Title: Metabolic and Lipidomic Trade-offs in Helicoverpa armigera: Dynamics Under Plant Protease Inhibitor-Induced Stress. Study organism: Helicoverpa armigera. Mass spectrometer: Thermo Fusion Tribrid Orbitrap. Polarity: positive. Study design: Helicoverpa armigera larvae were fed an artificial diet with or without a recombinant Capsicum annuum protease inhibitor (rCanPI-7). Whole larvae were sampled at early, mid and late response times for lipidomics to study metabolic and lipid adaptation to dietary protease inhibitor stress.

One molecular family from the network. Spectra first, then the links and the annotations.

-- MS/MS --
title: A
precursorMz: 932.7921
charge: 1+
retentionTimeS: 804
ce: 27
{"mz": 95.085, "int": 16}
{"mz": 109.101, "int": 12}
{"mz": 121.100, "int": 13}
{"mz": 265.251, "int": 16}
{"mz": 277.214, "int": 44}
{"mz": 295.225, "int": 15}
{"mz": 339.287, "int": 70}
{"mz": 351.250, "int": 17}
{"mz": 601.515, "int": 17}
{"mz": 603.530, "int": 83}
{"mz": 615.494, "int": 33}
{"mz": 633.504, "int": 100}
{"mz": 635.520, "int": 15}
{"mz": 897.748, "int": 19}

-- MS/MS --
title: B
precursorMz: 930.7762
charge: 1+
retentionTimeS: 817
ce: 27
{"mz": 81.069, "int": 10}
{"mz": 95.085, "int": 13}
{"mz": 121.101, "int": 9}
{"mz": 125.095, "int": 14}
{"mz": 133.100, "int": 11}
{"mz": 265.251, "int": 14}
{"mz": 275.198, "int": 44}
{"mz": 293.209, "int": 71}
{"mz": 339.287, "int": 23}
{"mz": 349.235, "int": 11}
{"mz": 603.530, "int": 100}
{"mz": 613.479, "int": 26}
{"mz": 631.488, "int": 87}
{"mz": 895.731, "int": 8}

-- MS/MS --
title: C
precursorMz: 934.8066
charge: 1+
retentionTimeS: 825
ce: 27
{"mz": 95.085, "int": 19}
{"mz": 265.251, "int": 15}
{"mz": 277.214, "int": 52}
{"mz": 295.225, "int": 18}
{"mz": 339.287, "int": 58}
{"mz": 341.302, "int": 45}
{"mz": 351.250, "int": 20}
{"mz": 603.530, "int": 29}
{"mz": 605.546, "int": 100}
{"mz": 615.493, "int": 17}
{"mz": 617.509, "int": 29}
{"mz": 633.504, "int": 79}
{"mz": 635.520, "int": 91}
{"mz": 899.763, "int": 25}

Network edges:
A to C: +2.015, +H2
B to A: +2.016, +H2

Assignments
C: Ion formula probably C57H108NO8+.
A: Ion formula probably C57H106NO8+.
B: [M+NH4]+ of C57H100O8. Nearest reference: TG 54:5;O2; the fit is partial. Only the total of carbons and double bonds is known. Belongs to triacylglycerol.
